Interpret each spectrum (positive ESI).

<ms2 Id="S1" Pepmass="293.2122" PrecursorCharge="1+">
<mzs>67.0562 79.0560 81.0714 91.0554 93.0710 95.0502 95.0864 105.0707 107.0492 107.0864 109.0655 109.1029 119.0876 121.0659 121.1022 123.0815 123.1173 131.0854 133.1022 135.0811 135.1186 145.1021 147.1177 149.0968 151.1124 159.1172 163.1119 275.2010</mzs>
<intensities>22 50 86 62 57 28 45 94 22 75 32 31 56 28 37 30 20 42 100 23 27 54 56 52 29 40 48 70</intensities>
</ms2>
Likely formula C18H28O3 ([M+H]+, ion C18H29O3+). RT 5.0 min.
Peak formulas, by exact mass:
  m/z 91.0554 C7H7+
  m/z 93.0710 C7H9+
  m/z 95.0502 C6H7O+
  m/z 95.0864 C7H11+
  m/z 105.0707 C8H9+
  m/z 107.0492 C7H7O+
  m/z 107.0864 C8H11+
  m/z 109.0655 C7H9O+
  m/z 121.0659 C8H9O+
  m/z 121.1022 C9H13+
  m/z 123.0815 C8H11O+
  m/z 123.1173 C9H15+
  m/z 131.0854 C10H11+
  m/z 133.1022 C10H13+
  m/z 135.0811 C9H11O+
  m/z 135.1186 C10H15+
  m/z 145.1021 C11H13+
  m/z 147.1177 C11H15+
  m/z 149.0968 C10H13O+
  m/z 151.1124 C10H15O+
  m/z 159.1172 C12H15+
  m/z 163.1119 C11H15O+
  m/z 275.2010 C18H27O2+ (H2O lost)

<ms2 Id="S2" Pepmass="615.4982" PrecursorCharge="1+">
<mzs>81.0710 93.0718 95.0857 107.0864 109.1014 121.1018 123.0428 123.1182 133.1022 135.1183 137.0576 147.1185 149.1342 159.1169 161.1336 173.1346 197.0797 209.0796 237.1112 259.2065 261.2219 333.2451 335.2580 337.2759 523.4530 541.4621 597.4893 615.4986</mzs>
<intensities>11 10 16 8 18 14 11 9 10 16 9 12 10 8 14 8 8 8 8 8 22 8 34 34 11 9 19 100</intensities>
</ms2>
Best ion formula, uncertain: C39H67O5+. RT 10.4 min.
Peak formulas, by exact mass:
  m/z 81.0710 C6H9+
  m/z 95.0857 C7H11+
  m/z 107.0864 C8H11+
  m/z 109.1014 C8H13+
  m/z 121.1018 C9H13+
  m/z 123.1182 C9H15+
  m/z 133.1022 C10H13+
  m/z 135.1183 C10H15+
  m/z 147.1185 C11H15+
  m/z 149.1342 C11H17+
  m/z 159.1169 C12H15+
  m/z 161.1336 C12H17+
  m/z 259.2065 C18H27O+
  m/z 261.2219 C18H29O+
  m/z 333.2451 C21H33O3+
  m/z 337.2759 C21H37O3+
  m/z 523.4530 C36H59O2+ (C3H8O3 lost)
  m/z 541.4621 C36H61O3+ (C3H6O2 lost)
  m/z 597.4893 C39H65O4+ (H2O lost)
  m/z 615.4986 C39H67O5+ (precursor)

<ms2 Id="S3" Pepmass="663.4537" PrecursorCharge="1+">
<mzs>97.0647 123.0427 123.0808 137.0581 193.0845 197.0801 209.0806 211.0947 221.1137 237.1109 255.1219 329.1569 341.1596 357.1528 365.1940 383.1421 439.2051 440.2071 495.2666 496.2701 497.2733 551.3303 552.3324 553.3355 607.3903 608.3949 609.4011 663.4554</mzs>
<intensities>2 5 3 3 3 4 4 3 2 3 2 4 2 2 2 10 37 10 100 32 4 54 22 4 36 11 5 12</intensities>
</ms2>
Putatively Tris(2,4-di-tert-butylphenyl)phosphate (C42H63O4P, [M+H]+): CC(C)(C)c1ccc(OP(=O)(Oc2ccc(C(C)(C)C)cc2C(C)(C)C)Oc2ccc(C(C)(C)C)cc2C(C)(C)C)c(C(C)(C)C)c1. Belongs to Organic acids and derivatives > Organic phosphoric acids and derivatives. RT 11.5 min.
Peak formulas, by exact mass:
  m/z 383.1421 C22H24O4P+
  m/z 439.2051 C26H32O4P+
  m/z 495.2666 C30H40O4P+
  m/z 551.3303 C34H48O4P+
  m/z 663.4554 C42H64O4P+ (precursor)

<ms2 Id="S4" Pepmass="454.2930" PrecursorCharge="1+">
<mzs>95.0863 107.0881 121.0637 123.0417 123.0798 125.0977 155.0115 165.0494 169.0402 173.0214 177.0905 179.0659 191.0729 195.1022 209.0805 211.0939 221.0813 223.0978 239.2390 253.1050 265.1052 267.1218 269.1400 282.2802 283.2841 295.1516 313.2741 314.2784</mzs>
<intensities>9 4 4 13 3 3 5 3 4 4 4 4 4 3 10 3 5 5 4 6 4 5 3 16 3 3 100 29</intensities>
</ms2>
Lipid: LPE 16:0 (C21H44NO7P, [M+H]+). RT 7.0 min.
Peak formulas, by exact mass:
  m/z 95.0863 C7H11+
  m/z 155.0115 C3H8O5P+
  m/z 221.0813 C12H13O4+
  m/z 223.0978 C12H15O4+
  m/z 282.2802 C18H36NO+
  m/z 313.2741 C19H37O3+

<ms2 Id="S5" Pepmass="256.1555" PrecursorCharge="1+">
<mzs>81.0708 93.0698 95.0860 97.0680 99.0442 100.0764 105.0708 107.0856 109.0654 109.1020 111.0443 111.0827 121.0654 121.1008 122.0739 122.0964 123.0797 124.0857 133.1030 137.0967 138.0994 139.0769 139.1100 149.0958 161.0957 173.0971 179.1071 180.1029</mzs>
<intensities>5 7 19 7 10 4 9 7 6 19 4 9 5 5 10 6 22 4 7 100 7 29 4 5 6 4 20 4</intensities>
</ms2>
The ion is C13H22NO4+. RT 11.8 min.
Peak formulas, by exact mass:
  m/z 81.0708 C6H9+
  m/z 93.0698 C7H9+
  m/z 95.0860 C7H11+
  m/z 99.0442 C5H7O2+
  m/z 100.0764 C5H10NO+
  m/z 105.0708 C8H9+
  m/z 107.0856 C8H11+
  m/z 109.0654 C7H9O+
  m/z 109.1020 C8H13+
  m/z 111.0443 C6H7O2+
  m/z 121.0654 C8H9O+
  m/z 122.0739 C8H10O+•
  m/z 122.0964 C8H12N+
  m/z 137.0967 C9H13O+
  m/z 139.0769 C8H11O2+
  m/z 173.0971 C12H13O+ (CH9NO3 lost)
  m/z 179.1071 C11H15O2+ (C2H7NO2 lost)
  m/z 180.1029 C10H14NO2+ (C3H8O2 lost)

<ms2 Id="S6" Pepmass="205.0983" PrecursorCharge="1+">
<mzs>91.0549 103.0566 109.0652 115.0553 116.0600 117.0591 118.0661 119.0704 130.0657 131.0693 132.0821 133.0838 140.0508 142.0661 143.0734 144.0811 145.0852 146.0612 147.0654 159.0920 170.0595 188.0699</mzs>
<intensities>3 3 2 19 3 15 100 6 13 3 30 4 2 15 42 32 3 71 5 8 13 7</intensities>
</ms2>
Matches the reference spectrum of Tryptophan. Formula C11H12N2O2, ion [M+H]+, structure NC(Cc1c[nH]c2ccccc12)C(=O)O. Compound class: Organoheterocyclic compounds / Indoles and derivatives. RT 0.9 min.
Peak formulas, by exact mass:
  m/z 91.0549 C7H7+
  m/z 115.0553 C9H7+ (C2H6N2O2 lost)
  m/z 118.0661 C8H8N+ (C3H5NO2 lost)
  m/z 130.0657 C9H8N+ indolylmethyl (quinolinium)
  m/z 132.0821 C9H10N+ (C2H3NO2 lost)
  m/z 142.0661 C10H8N+ (CH5NO2 lost)
  m/z 143.0734 C10H9N+•
  m/z 144.0811 C10H10N+ (CH3NO2 lost)
  m/z 146.0612 C9H8NO+ (C2H5NO lost)
  m/z 159.0920 C10H11N2+ tryptophan immonium

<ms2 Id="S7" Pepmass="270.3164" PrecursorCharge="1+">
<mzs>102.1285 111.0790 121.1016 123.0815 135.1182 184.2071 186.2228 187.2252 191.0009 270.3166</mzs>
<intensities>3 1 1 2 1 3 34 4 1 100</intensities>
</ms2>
The ion is C18H40N+. Likely class: Organonitrogen compounds. RT 6.7 min.
Peak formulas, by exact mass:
  m/z 102.1285 C6H16N+
  m/z 184.2071 C12H26N+ (C6H14 lost)
  m/z 186.2228 C12H28N+ (C6H12 lost)
  m/z 270.3166 C18H40N+ (precursor)

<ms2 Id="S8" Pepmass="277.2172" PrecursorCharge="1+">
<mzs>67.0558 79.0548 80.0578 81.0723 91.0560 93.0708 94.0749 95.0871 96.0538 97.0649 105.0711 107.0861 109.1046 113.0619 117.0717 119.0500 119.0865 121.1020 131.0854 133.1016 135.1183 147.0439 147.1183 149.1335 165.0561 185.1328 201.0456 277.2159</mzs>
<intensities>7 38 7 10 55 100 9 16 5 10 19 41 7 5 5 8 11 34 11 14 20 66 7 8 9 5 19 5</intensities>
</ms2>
The ion is C18H29O2+. RT 6.6 min.
Peak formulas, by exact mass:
  m/z 79.0548 C6H7+
  m/z 93.0708 C7H9+
  m/z 95.0871 C7H11+
  m/z 97.0649 C6H9O+
  m/z 105.0711 C8H9+
  m/z 107.0861 C8H11+
  m/z 119.0500 C8H7O+
  m/z 119.0865 C9H11+
  m/z 121.1020 C9H13+
  m/z 131.0854 C10H11+
  m/z 133.1016 C10H13+
  m/z 135.1183 C10H15+
  m/z 147.1183 C11H15+
  m/z 149.1335 C11H17+
  m/z 277.2159 C18H29O2+ (precursor)

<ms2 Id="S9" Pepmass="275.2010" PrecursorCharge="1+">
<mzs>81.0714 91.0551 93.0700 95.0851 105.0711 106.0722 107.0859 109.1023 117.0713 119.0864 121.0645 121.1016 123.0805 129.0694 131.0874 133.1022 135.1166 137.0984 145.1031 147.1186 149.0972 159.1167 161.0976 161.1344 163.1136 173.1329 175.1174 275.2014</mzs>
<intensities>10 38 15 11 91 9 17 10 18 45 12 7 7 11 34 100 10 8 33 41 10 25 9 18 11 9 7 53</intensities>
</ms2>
The ion is C18H27O2+. Likely class: Fatty Acyls. RT 5.0 min.
Peak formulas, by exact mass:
  m/z 81.0714 C6H9+
  m/z 91.0551 C7H7+
  m/z 93.0700 C7H9+
  m/z 95.0851 C7H11+
  m/z 105.0711 C8H9+
  m/z 107.0859 C8H11+
  m/z 109.1023 C8H13+
  m/z 117.0713 C9H9+
  m/z 119.0864 C9H11+
  m/z 121.1016 C9H13+
  m/z 123.0805 C8H11O+
  m/z 133.1022 C10H13+
  m/z 147.1186 C11H15+
  m/z 149.0972 C10H13O+
  m/z 161.0976 C11H13O+
  m/z 161.1344 C12H17+
  m/z 163.1136 C11H15O+
  m/z 173.1329 C13H17+
  m/z 275.2014 C18H27O2+ (precursor)

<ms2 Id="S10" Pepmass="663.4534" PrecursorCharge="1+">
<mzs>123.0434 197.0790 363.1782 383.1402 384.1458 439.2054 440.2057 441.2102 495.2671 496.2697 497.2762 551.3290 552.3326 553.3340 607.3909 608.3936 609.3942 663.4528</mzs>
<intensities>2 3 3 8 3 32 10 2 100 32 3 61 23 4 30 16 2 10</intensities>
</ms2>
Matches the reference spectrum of Tris(2,4-di-tert-butylphenyl)phosphate. Formula C42H63O4P, ion [M+H]+, structure CC(C)(C)c1ccc(OP(=O)(Oc2ccc(C(C)(C)C)cc2C(C)(C)C)Oc2ccc(C(C)(C)C)cc2C(C)(C)C)c(C(C)(C)C)c1. Belongs to Organic phosphoric acids and derivatives. RT 11.6 min.
Peak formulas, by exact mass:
  m/z 439.2054 C26H32O4P+
  m/z 495.2671 C30H40O4P+
  m/z 551.3290 C34H48O4P+
  m/z 663.4528 C42H64O4P+ (precursor)

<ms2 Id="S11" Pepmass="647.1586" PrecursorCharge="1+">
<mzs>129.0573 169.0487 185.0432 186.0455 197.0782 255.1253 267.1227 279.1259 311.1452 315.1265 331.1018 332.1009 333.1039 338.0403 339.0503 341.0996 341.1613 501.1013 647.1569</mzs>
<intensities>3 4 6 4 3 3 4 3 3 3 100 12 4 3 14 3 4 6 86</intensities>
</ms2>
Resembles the [M+Na]+ spectrum of RUTIN (CC1OC(OCC2OC(Oc3c(-c4ccc(O)c(O)c4)oc4cc(O)cc(O)c4c3=O)C(O)C(O)C2O)C(O)C(O)C1O, m/z 633.1426); the precursor differs by +CH2. 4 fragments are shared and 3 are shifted. Likely C28H32O16, observed as [M+Na]+. Reads as one more CH2 (methylated form or homolog). The formula is firmer than the structure. RT 3.9 min.
Peak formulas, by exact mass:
  m/z 169.0487 C6H10NaO4+
  m/z 185.0432 C6H10NaO5+
  m/z 331.1018 C12H20NaO9+
  m/z 501.1013 C22H22NaO12+
  m/z 647.1569 C28H32NaO16+ (precursor)

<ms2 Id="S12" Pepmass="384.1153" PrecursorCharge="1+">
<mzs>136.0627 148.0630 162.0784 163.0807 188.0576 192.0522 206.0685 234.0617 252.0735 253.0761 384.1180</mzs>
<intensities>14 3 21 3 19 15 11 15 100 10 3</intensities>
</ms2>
[M+H]+, C14H17N5O8, O=C(O)CC(Nc1ncnc2c1ncn2C1OC(CO)C(O)C1O)C(=O)O, S-N6-succinyladenosine [level 2]. (Purine nucleosides). RT 0.7 min.
Peak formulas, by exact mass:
  m/z 136.0627 C5H6N5+ protonated adenine
  m/z 148.0630 C6H6N5+
  m/z 162.0784 C7H8N5+
  m/z 188.0576 C8H6N5O+
  m/z 206.0685 C8H8N5O2+
  m/z 234.0617 C8H12NO7+
  m/z 384.1180 C14H18N5O8+ (precursor)

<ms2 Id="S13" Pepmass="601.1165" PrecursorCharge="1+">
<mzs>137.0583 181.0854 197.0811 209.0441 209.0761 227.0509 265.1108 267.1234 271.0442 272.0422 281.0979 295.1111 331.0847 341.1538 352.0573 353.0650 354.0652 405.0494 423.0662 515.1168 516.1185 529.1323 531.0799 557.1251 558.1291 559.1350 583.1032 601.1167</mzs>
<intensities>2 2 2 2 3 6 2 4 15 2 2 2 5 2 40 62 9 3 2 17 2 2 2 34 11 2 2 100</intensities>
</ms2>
Likely formula C26H26O15 ([M+Na]+, ion C26H26NaO15+). Likely class: Flavonoids. RT 4.9 min.
Peak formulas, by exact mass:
  m/z 271.0442 C9H12NaO8+
  m/z 331.0847 C17H15O7+
  m/z 352.0573 C17H13NaO7+•
  m/z 353.0650 C17H14NaO7+
  m/z 405.0494 C18H13O11+
  m/z 515.1168 C23H24NaO12+ (C3H2O3 lost)
  m/z 601.1167 C26H26NaO15+ (precursor)
Candidates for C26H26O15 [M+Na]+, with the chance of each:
  COc1cc(O)c2c(=O)c(OC3OC(COC(=O)CC(=O)O)C(O)C(O)C3O)c(-c3ccc(O)c(OC)c3)oc2c1 (in silico) (11%)
  something else (89%)

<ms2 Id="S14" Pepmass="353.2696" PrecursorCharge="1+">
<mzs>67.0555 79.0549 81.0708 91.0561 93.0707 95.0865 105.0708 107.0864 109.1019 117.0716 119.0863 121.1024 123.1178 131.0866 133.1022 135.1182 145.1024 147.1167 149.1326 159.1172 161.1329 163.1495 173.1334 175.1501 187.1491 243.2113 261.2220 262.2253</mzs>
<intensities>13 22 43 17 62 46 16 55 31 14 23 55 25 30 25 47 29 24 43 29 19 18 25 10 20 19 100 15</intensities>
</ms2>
The ion is C21H37O4+. Likely class: Fatty Acyls. RT 6.8 min.
Peak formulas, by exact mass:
  m/z 67.0555 C5H7+
  m/z 79.0549 C6H7+
  m/z 81.0708 C6H9+
  m/z 93.0707 C7H9+
  m/z 95.0865 C7H11+
  m/z 105.0708 C8H9+
  m/z 107.0864 C8H11+
  m/z 109.1019 C8H13+
  m/z 119.0863 C9H11+
  m/z 121.1024 C9H13+
  m/z 123.1178 C9H15+
  m/z 131.0866 C10H11+
  m/z 133.1022 C10H13+
  m/z 135.1182 C10H15+
  m/z 145.1024 C11H13+
  m/z 147.1167 C11H15+
  m/z 149.1326 C11H17+
  m/z 159.1172 C12H15+
  m/z 161.1329 C12H17+
  m/z 163.1495 C12H19+
  m/z 173.1334 C13H17+
  m/z 175.1501 C13H19+
  m/z 187.1491 C14H19+
  m/z 243.2113 C18H27+
  m/z 261.2220 C18H29O+ (C3H8O3 lost)

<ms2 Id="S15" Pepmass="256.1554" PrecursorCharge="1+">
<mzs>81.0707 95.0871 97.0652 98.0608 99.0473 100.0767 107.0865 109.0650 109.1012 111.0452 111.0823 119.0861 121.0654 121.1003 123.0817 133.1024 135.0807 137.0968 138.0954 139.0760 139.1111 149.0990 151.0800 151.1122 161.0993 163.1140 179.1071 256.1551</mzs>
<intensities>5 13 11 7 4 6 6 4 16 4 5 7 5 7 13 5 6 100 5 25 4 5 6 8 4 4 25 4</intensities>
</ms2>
The ion is C13H22NO4+. RT 11.3 min.
Peak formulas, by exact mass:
  m/z 81.0707 C6H9+
  m/z 95.0871 C7H11+
  m/z 97.0652 C6H9O+
  m/z 98.0608 C5H8NO+
  m/z 100.0767 C5H10NO+
  m/z 107.0865 C8H11+
  m/z 109.1012 C8H13+
  m/z 111.0452 C6H7O2+
  m/z 119.0861 C9H11+
  m/z 121.0654 C8H9O+
  m/z 123.0817 C8H11O+
  m/z 133.1024 C10H13+
  m/z 135.0807 C9H11O+
  m/z 137.0968 C9H13O+
  m/z 139.0760 C8H11O2+
  m/z 151.1122 C10H15O+
  m/z 179.1071 C11H15O2+ (C2H7NO2 lost)
  m/z 256.1551 C13H22NO4+ (precursor)

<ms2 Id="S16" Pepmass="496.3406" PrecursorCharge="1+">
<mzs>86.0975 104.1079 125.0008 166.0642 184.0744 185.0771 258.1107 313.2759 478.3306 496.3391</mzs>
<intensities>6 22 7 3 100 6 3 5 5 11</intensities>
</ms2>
lysophosphatidylcholine; LPC 16:0; C24H50NO7P; [M+H]+. RT 7.0 min.
Peak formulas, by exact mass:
  m/z 86.0975 C5H12N+
  m/z 104.1079 C5H14NO+
  m/z 125.0008 C2H6O4P+
  m/z 184.0744 C5H15NO4P+
  m/z 313.2759 C19H37O3+
  m/z 478.3306 C24H49NO6P+ (H2O lost)
  m/z 496.3391 C24H51NO7P+ (precursor)

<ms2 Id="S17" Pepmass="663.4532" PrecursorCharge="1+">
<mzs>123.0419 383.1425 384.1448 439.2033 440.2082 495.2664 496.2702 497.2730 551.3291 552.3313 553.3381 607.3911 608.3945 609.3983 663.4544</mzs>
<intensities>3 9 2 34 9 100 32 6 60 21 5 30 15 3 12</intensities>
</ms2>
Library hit: Tris(2,4-di-tert-butylphenyl)phosphate; C42H63O4P; [M+H]+; CC(C)(C)c1ccc(OP(=O)(Oc2ccc(C(C)(C)C)cc2C(C)(C)C)Oc2ccc(C(C)(C)C)cc2C(C)(C)C)c(C(C)(C)C)c1. Class: Organic phosphoric acids and derivatives. RT 11.5 min.
Peak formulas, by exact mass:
  m/z 383.1425 C22H24O4P+
  m/z 495.2664 C30H40O4P+
  m/z 551.3291 C34H48O4P+
  m/z 663.4544 C42H64O4P+ (precursor)

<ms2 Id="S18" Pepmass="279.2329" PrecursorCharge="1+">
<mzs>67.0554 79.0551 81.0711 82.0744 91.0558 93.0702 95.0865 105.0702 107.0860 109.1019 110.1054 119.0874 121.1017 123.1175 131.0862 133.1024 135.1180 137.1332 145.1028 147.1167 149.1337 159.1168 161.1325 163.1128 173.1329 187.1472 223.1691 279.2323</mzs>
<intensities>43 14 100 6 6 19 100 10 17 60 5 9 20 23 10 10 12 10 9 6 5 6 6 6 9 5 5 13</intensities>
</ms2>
The ion is C18H31O2+. Likely class: Fatty Acyls. RT 8.1 min.
Peak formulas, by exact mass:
  m/z 67.0554 C5H7+
  m/z 79.0551 C6H7+
  m/z 81.0711 C6H9+
  m/z 93.0702 C7H9+
  m/z 95.0865 C7H11+
  m/z 105.0702 C8H9+
  m/z 107.0860 C8H11+
  m/z 109.1019 C8H13+
  m/z 121.1017 C9H13+
  m/z 123.1175 C9H15+
  m/z 131.0862 C10H11+
  m/z 133.1024 C10H13+
  m/z 135.1180 C10H15+
  m/z 137.1332 C10H17+
  m/z 145.1028 C11H13+
  m/z 149.1337 C11H17+
  m/z 161.1325 C12H17+
  m/z 163.1128 C11H15O+
  m/z 279.2323 C18H31O2+ (precursor)

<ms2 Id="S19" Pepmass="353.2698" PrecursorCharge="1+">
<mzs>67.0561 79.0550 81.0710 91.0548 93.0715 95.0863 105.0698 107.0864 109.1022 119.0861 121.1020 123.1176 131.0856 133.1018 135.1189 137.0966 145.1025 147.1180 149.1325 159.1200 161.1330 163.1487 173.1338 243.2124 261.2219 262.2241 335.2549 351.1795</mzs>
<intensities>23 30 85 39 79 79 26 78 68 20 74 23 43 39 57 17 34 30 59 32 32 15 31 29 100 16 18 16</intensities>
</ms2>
Lipid MG 18:3 (C21H36O4, [M+H]+); chains and positions are not fixed. RT 6.7 min.
Peak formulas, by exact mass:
  m/z 79.0550 C6H7+
  m/z 81.0710 C6H9+
  m/z 91.0548 C7H7+
  m/z 95.0863 C7H11+
  m/z 105.0698 C8H9+
  m/z 107.0864 C8H11+
  m/z 109.1022 C8H13+
  m/z 119.0861 C9H11+
  m/z 121.1020 C9H13+
  m/z 123.1176 C9H15+
  m/z 131.0856 C10H11+
  m/z 133.1018 C10H13+
  m/z 137.0966 C9H13O+
  m/z 145.1025 C11H13+
  m/z 147.1180 C11H15+
  m/z 149.1325 C11H17+
  m/z 161.1330 C12H17+
  m/z 163.1487 C12H19+
  m/z 173.1338 C13H17+
  m/z 243.2124 C18H27+
  m/z 261.2219 C18H29O+ (C3H8O3 lost)

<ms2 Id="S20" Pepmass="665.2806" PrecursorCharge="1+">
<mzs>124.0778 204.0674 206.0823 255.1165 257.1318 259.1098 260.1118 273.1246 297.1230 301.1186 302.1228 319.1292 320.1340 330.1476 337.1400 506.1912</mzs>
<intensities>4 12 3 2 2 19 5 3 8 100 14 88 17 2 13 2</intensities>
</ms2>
Best formula C36H34F2N8O3 as [M+H]+; not identified further. RT 4.3 min.
Peak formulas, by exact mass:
  m/z 319.1292 C12H15N8O3+
  m/z 337.1400 C25H18F+

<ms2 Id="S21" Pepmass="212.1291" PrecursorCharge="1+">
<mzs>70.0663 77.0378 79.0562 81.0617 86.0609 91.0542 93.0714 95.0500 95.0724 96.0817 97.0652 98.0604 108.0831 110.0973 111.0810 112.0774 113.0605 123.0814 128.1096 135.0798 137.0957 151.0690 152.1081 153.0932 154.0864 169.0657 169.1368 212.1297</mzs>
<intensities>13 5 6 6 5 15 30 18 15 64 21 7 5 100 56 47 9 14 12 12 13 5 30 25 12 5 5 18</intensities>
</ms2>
The ion is C11H18NO3+. RT 13.1 min.
Peak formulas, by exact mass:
  m/z 70.0663 C4H8N+
  m/z 86.0609 C4H8NO+
  m/z 91.0542 C7H7+
  m/z 93.0714 C7H9+
  m/z 95.0500 C6H7O+
  m/z 96.0817 C6H10N+
  m/z 97.0652 C6H9O+
  m/z 98.0604 C5H8NO+
  m/z 110.0973 C7H12N+
  m/z 111.0810 C7H11O+
  m/z 113.0605 C6H9O2+ (C5H9NO lost)
  m/z 123.0814 C8H11O+ (C3H7NO2 lost)
  m/z 152.1081 C9H14NO+ (C2H4O2 lost)
  m/z 154.0864 C8H12NO2+ (C3H6O lost)
  m/z 212.1297 C11H18NO3+ (precursor)

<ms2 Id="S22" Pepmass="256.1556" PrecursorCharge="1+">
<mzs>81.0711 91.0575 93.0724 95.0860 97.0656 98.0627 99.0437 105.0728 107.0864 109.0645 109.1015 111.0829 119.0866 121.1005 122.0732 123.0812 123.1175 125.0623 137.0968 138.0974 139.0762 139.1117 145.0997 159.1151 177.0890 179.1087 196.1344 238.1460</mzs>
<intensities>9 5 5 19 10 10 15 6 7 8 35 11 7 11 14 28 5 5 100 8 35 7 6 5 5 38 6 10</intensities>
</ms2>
The ion is C13H22NO4+. RT 11.2 min.
Peak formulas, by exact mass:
  m/z 81.0711 C6H9+
  m/z 95.0860 C7H11+
  m/z 97.0656 C6H9O+
  m/z 99.0437 C5H7O2+
  m/z 107.0864 C8H11+
  m/z 109.0645 C7H9O+
  m/z 109.1015 C8H13+
  m/z 119.0866 C9H11+
  m/z 122.0732 C8H10O+•
  m/z 123.0812 C8H11O+
  m/z 123.1175 C9H15+
  m/z 137.0968 C9H13O+
  m/z 139.0762 C8H11O2+
  m/z 139.1117 C9H15O+
  m/z 179.1087 C11H15O2+ (C2H7NO2 lost)
  m/z 196.1344 C11H18NO2+ (C2H4O2 lost)
  m/z 238.1460 C13H20NO3+ (H2O lost)

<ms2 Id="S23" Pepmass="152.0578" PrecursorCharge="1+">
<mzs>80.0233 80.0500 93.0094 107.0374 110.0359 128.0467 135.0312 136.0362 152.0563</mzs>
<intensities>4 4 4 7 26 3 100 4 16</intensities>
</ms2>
The ion is C5H6N5O+. RT 0.4 min.
Peak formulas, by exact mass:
  m/z 110.0359 C4H4N3O+ (CH2N2 lost)
  m/z 135.0312 C5H3N4O+ (NH3 lost)
  m/z 152.0563 C5H6N5O+ (precursor)

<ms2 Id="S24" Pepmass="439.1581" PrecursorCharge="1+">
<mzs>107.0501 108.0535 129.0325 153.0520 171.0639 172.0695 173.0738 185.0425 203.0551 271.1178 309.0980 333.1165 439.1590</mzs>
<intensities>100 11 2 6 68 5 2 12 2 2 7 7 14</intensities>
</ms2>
The ion is C19H28NaO10+. Likely class: Organooxygen compounds. RT 3.2 min.
Peak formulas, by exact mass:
  m/z 107.0501 C7H7O+
  m/z 171.0639 C6H12NaO4+
  m/z 185.0425 C6H10NaO5+
  m/z 333.1165 C12H22NaO9+
  m/z 439.1590 C19H28NaO10+ (precursor)

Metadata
Study organism: Homo sapiens
MS platform: maXis
Preparation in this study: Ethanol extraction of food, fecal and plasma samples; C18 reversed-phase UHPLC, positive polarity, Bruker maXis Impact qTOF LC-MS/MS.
Extract: ethanol
Method: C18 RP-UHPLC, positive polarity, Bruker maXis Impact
Material: pumpkin.blossoms.courgette.flowers
Data set: CIAO C18-LC-MS/MS Positive Polarity
MassIVE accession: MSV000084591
